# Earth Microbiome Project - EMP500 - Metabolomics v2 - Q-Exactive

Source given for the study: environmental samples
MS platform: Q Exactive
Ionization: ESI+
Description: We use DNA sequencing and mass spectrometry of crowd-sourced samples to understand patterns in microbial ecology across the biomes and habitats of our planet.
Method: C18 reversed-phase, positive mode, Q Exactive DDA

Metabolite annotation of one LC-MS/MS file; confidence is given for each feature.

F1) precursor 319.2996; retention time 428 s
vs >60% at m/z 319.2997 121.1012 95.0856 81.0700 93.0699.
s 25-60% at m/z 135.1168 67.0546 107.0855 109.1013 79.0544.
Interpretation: Ion formula C22H39O+; adduct and structure open.
Annotated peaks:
  67.0546 C5H7+
  79.0544 C6H7+
  81.0700 C6H9+
  93.0699 C7H9+
  95.0856 C7H11+
  107.0855 C8H11+
  109.1013 C8H13+
  319.2997 precursor

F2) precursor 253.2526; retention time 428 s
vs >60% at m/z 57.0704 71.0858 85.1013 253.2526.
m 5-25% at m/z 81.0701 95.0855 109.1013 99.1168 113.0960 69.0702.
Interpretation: Ion formula C17H33O+; adduct and structure open.
Annotated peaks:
  57.0704 C4H9+
  69.0702 C5H9+
  71.0858 C5H11+
  81.0701 C6H9+
  85.1013 C6H13+
  95.0855 C7H11+
  99.1168 C7H15+
  109.1013 C8H13+
  113.0960 C7H13O+
  253.2526 precursor

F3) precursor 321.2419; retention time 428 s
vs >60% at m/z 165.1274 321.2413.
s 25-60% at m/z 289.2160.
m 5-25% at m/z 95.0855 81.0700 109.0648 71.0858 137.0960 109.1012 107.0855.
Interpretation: Ion formula C20H33O3+; adduct and structure open.
Candidates, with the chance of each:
  methyl (E)-9-(3-methyl-5-pentylfuran-2-yl)non-8-enoate, CCCCCc1cc(C)c(C=CCCCCCCC(=O)OC)o1 as [M+H]+ (0.27)
  methyl 9-hydroxy-9-(3-methyl-5-pentylfuran-2-yl)nonanoate, CCCCCc1cc(C)c(C(O)CCCCCCCC(=O)OC)o1 as [M+H-H2O]+ (0.06)
  something else (0.67)
Annotated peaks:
  71.0858 C5H11+
  81.0700 C6H9+
  95.0855 C7H11+
  107.0855 C8H11+
  109.0648 C7H9O+
  109.1012 C8H13+
  137.0960 C9H13O+
  165.1274 C11H17O+
  289.2160 C19H29O2+
  321.2413 precursor

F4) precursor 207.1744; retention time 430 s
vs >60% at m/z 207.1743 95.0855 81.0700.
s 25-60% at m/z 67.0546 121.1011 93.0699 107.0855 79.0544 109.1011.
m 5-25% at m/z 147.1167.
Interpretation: Ion formula C14H23O+; adduct and structure open.
Annotated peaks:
  67.0546 C5H7+
  79.0544 C6H7+
  81.0700 C6H9+
  93.0699 C7H9+
  95.0855 C7H11+
  107.0855 C8H11+
  109.1011 C8H13+
  207.1743 precursor

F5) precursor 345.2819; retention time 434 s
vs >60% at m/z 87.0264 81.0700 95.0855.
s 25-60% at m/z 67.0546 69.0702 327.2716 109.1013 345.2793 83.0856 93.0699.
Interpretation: C20H41O2S+ fits the precursor and fragments; [M+H]+ of C20H40O2S. Structure not assigned.
Annotated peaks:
  67.0546 C5H7+
  69.0702 C5H9+
  81.0700 C6H9+
  83.0856 C6H11+
  87.0264 C4H7S+
  93.0699 C7H9+
  95.0855 C7H11+
  109.1013 C8H13+
  327.2716 C20H39OS+
  345.2793 precursor

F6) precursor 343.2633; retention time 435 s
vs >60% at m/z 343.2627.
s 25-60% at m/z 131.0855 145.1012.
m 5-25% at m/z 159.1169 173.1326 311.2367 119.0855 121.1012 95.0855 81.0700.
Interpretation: Ion formula C23H35O2+; adduct and structure open.
Annotated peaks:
  81.0700 C6H9+
  95.0855 C7H11+
  119.0855 C9H11+
  173.1326 C13H17+
  311.2367 C22H31O+
  343.2627 precursor

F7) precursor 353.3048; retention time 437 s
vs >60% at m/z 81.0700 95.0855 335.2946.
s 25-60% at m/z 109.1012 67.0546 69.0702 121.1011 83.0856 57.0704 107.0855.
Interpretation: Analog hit: FA 18:2;O | [M+H]+ | delta +56.0626 | +C4H8. So [M+H]+ of C22H40O3. Suggests C4H8 more (longer chain). The scaffold is a hypothesis.
Annotated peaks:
  57.0704 C4H9+
  67.0546 C5H7+
  69.0702 C5H9+
  81.0700 C6H9+
  83.0856 C6H11+
  95.0855 C7H11+
  107.0855 C8H11+
  109.1012 C8H13+
  335.2946 C22H39O2+

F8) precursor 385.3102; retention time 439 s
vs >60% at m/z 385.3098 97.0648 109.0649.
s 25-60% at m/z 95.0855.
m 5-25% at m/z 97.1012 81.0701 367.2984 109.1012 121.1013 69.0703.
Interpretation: C26H41O2+; most likely C26H40O2 as [M+H]+. No structure assigned.
Candidates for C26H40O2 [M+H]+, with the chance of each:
  CC(C=CC(C)(C)O)C1CCC2C3CCC4=CC(=O)CCC4(C)C3CCC12C (0.10)
  something else (0.90)
Annotated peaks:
  69.0703 C5H9+
  81.0701 C6H9+
  95.0855 C7H11+
  97.0648 C6H9O+
  97.1012 C7H13+
  109.0649 C7H9O+
  109.1012 C8H13+
  385.3098 precursor

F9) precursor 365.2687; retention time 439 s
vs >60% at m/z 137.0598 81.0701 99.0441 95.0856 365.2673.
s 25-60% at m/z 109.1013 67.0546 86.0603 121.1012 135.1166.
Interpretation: Ion formula C22H37O4+; adduct and structure open.
Candidates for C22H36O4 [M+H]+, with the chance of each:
  (4-hydroxy-3-methoxyphenyl)methyl tetradecanoate, CCCCCCCCCCCCCC(=O)OCc1ccc(O)c(OC)c1 (0.06)
  16,16-dimethyl Prostaglandin A1, CCCCC(C)(C)C(O)C=CC1C=CC(=O)C1CCCCCCC(=O)O (0.04)
  CC(=O)OCC1=CCCC2C1(C)CCC(C)C2(C)CCC(C)CC(=O)O (0.04)
  something else (0.86)
Annotated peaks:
  67.0546 C5H7+
  81.0701 C6H9+
  95.0856 C7H11+
  99.0441 C5H7O2+
  109.1013 C8H13+
  137.0598 C8H9O2+
  365.2673 precursor

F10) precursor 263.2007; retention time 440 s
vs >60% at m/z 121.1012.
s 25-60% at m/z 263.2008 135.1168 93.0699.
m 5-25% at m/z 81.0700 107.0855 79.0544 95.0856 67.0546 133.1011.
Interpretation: Ion formula C17H27O2+; adduct and structure open.
Annotated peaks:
  67.0546 C5H7+
  79.0544 C6H7+
  81.0700 C6H9+
  93.0699 C7H9+
  95.0856 C7H11+
  107.0855 C8H11+
  263.2008 precursor

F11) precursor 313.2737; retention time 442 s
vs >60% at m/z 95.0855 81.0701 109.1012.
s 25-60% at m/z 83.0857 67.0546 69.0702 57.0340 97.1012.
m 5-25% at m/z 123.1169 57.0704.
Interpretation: C19H37O3+; most likely C19H36O3 as [M+H]+. No structure assigned.
Annotated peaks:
  57.0340 C3H5O+
  57.0704 C4H9+
  67.0546 C5H7+
  69.0702 C5H9+
  81.0701 C6H9+
  83.0857 C6H11+
  95.0855 C7H11+
  97.1012 C7H13+
  109.1012 C8H13+

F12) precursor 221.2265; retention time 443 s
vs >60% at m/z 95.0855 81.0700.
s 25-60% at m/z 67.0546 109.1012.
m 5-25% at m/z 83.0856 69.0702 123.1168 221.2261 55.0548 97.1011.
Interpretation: Ion formula C16H29+; adduct and structure open.
Annotated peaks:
  55.0548 C4H7+
  67.0546 C5H7+
  69.0702 C5H9+
  81.0700 C6H9+
  83.0856 C6H11+
  95.0855 C7H11+
  97.1011 C7H13+
  109.1012 C8H13+
  221.2261 precursor

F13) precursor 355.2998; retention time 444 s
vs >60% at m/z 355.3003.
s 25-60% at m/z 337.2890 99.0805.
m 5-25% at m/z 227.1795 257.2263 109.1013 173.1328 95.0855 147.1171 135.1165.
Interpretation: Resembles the [M+H-2H2O]+ spectrum of Lithocholic acid (CC(CCC(=O)O)C1CCC2C3CCC4CC(O)CCC4(C)C3CCC12C, m/z 341.2839); the precursor differs by +CH2. That gives C25H39O+. Most simply one more CH2 (methylated form or homolog), position undetermined. The link is tentative.
Annotated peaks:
  95.0855 C7H11+
  99.0805 C6H11O+
  109.1013 C8H13+
  173.1328 C13H17+
  227.1795 C17H23+
  257.2263 C19H29+
  337.2890 C25H37+
  355.3003 precursor

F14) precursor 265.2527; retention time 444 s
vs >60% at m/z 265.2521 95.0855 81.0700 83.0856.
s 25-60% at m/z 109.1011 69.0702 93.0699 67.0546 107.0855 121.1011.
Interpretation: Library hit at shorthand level: FA 18:1 | C18H34O2 | [M+H-H2O]+.
Annotated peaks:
  67.0546 C5H7+
  69.0702 C5H9+
  81.0700 C6H9+
  83.0856 C6H11+
  93.0699 C7H9+
  95.0855 C7H11+
  107.0855 C8H11+
  109.1011 C8H13+
  265.2521 precursor

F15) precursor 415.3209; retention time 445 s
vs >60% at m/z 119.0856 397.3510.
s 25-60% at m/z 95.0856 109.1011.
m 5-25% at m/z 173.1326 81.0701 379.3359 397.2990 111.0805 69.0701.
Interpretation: Ion formula C27H43O3+; adduct and structure open.
Candidates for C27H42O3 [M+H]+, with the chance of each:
  Metenolone enanthate, CCCCCCC(=O)OC1CCC2C3CCC4CC(=O)C=C(C)C4(C)C3CCC12C (0.15)
  CCCCCCC(=O)OC1CCC2C3C(C)CC4=CC(=O)CCC4C3C(C)CC12C (0.12)
  CCCCCCC(=O)OC1CCC2C3CCC4=CC(=O)C(C)CC4(C)C3CCC12C (0.09)
  something else (0.64)
Annotated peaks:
  69.0701 C5H9+
  81.0701 C6H9+
  95.0856 C7H11+
  109.1011 C8H13+
  111.0805 C7H11O+
  119.0856 C9H11+
  173.1326 C13H17+

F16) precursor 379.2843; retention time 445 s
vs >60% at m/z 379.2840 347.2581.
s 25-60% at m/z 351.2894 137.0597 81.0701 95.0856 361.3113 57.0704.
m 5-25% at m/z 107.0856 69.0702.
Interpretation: Ion formula C23H39O4+; adduct and structure open.
Annotated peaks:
  57.0704 C4H9+
  69.0702 C5H9+
  81.0701 C6H9+
  95.0856 C7H11+
  107.0856 C8H11+
  137.0597 C8H9O2+
  347.2581 C22H35O3+
  351.2894 C22H39O3+
  379.2840 precursor

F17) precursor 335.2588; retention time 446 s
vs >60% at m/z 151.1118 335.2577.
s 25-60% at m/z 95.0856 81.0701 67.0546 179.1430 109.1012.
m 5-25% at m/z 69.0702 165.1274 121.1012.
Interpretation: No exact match. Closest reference: FA 18:3 methyl ester ([M+H]+ 293.2475), shifted by +42.0106 (+C2H2O). That gives C21H34O3 ([M+H]+). The link is tentative.
Annotated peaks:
  67.0546 C5H7+
  69.0702 C5H9+
  81.0701 C6H9+
  95.0856 C7H11+
  109.1012 C8H13+
  151.1118 C10H15O+
  165.1274 C11H17O+
  179.1430 C12H19O+
  335.2577 precursor

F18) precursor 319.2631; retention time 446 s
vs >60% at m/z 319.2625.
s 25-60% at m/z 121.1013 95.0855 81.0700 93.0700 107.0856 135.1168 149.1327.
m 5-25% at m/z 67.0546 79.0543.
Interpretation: Ion formula C21H35O2+; adduct and structure open.
Annotated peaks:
  67.0546 C5H7+
  79.0543 C6H7+
  81.0700 C6H9+
  93.0700 C7H9+
  95.0855 C7H11+
  107.0856 C8H11+
  319.2625 precursor

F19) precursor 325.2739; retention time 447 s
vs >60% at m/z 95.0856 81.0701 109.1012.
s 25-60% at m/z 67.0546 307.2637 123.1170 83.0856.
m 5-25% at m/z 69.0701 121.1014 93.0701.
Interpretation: Ion formula C20H37O3+; adduct and structure open.
Annotated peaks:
  67.0546 C5H7+
  69.0701 C5H9+
  81.0701 C6H9+
  83.0856 C6H11+
  93.0701 C7H9+
  95.0856 C7H11+
  109.1012 C8H13+
  307.2637 C20H35O2+

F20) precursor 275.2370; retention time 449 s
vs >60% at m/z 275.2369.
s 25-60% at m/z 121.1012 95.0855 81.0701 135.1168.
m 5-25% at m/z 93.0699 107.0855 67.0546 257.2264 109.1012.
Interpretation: Ion formula C19H31O+; adduct and structure open.
Annotated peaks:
  67.0546 C5H7+
  81.0701 C6H9+
  93.0699 C7H9+
  95.0855 C7H11+
  107.0855 C8H11+
  109.1012 C8H13+
  257.2264 C19H29+
  275.2369 precursor

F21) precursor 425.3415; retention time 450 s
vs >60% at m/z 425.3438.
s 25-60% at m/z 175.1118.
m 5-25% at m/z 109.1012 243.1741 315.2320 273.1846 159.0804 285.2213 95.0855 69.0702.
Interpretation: Ion formula C29H45O2+; adduct and structure open.
Annotated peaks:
  69.0702 C5H9+
  95.0855 C7H11+
  109.1012 C8H13+
  159.0804 C11H11O+
  175.1118 C12H15O+
  243.1741 C17H23O+
  273.1846 C18H25O2+
  285.2213 C20H29O+
  315.2320 C21H31O2+
  425.3438 precursor

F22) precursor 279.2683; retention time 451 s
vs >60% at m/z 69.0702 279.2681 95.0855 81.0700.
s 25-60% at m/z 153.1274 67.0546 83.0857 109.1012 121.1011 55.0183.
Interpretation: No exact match. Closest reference: FA 16:1 ([M+H-H2O]+ 237.2213), shifted by +42.0470 (+C3H6). Ion formula C19H35O+. Suggests C3H6 more (longer chain).
Annotated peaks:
  67.0546 C5H7+
  69.0702 C5H9+
  81.0700 C6H9+
  83.0857 C6H11+
  95.0855 C7H11+
  109.1012 C8H13+
  153.1274 C10H17O+
  279.2681 precursor

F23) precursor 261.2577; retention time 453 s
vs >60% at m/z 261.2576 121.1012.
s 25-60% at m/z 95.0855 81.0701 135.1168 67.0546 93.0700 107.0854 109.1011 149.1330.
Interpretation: Ion formula C19H33+; adduct and structure open.
Annotated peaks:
  67.0546 C5H7+
  81.0701 C6H9+
  93.0700 C7H9+
  95.0855 C7H11+
  107.0854 C8H11+
  109.1011 C8H13+
  261.2576 precursor

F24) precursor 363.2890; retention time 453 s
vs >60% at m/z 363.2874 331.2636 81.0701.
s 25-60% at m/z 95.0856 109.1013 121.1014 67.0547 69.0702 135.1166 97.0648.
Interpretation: Ion formula C23H39O3+; adduct and structure open.
Annotated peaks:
  67.0547 C5H7+
  69.0702 C5H9+
  81.0701 C6H9+
  95.0856 C7H11+
  97.0648 C6H9O+
  109.1013 C8H13+
  331.2636 C22H35O2+
  363.2874 precursor

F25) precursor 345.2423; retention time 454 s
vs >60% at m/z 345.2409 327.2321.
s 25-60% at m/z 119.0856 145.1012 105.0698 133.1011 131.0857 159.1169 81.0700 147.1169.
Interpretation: Ion formula C22H33O3+; adduct and structure open.
Annotated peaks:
  81.0700 C6H9+
  105.0698 C8H9+
  119.0856 C9H11+
  327.2321 C22H31O2+
  345.2409 precursor

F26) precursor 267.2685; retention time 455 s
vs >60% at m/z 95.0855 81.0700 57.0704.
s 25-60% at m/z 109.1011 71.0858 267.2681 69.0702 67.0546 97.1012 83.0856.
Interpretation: Ion formula C18H35O+; adduct and structure open.
Annotated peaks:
  57.0704 C4H9+
  67.0546 C5H7+
  69.0702 C5H9+
  71.0858 C5H11+
  81.0700 C6H9+
  83.0856 C6H11+
  95.0855 C7H11+
  97.1012 C7H13+
  109.1011 C8H13+
  267.2681 precursor

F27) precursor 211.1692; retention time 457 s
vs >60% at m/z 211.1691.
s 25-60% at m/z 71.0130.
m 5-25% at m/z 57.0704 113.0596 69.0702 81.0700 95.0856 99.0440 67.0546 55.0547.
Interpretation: Ion formula C13H23O2+; adduct and structure open.
Annotated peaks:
  55.0547 C4H7+
  57.0704 C4H9+
  67.0546 C5H7+
  69.0702 C5H9+
  71.0130 C3H3O2+
  81.0700 C6H9+
  95.0856 C7H11+
  99.0440 C5H7O2+
  113.0596 C6H9O2+
  211.1691 precursor

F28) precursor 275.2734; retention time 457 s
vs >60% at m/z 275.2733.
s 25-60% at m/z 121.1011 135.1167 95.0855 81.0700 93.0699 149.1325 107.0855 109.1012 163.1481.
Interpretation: Ion formula C20H35+; adduct and structure open.
Annotated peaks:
  81.0700 C6H9+
  93.0699 C7H9+
  95.0855 C7H11+
  107.0855 C8H11+
  109.1012 C8H13+
  163.1481 C12H19+
  275.2733 precursor

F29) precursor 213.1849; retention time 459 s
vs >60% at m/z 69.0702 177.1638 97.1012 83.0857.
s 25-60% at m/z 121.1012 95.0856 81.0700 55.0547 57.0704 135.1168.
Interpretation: Ion formula C13H25O2+; adduct and structure open.
Candidates, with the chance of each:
  13-Hydroxytridecanoic acid, O=C(O)CCCCCCCCCCCCO as [M+H-H2O]+ (0.04)
  delta-Tridecalactone, CCCCCCCCC1CCCC(=O)O1 as [M+H]+ (0.04)
  8-hydroxytridecanoic acid, CCCCCC(O)CCCCCCC(=O)O as [M+H-H2O]+ (0.03)
  something else (0.89)
Annotated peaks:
  55.0547 C4H7+
  57.0704 C4H9+
  69.0702 C5H9+
  81.0700 C6H9+
  83.0857 C6H11+
  95.0856 C7H11+
  97.1012 C7H13+
  177.1638 C13H21+

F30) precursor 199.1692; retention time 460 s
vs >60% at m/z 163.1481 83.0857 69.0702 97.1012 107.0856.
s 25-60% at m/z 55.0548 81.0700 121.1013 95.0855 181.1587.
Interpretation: Ion formula C12H23O2+; adduct and structure open.
Candidates, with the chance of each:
  5-Dodecanolide, CCCCCCCC1CCCC(=O)O1 as [M+H]+ (0.09)
  3-hydroxylauric acid, CCCCCCCCCC(O)CC(=O)O as [M+H-H2O]+ (0.06)
  12-Hydroxy lauric acid, O=C(O)CCCCCCCCCCCO as [M+H-H2O]+ (0.04)
  something else (0.81)
Annotated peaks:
  55.0548 C4H7+
  69.0702 C5H9+
  81.0700 C6H9+
  83.0857 C6H11+
  95.0855 C7H11+
  97.1012 C7H13+
  107.0856 C8H11+
  163.1481 C12H19+
  181.1587 C12H21O+
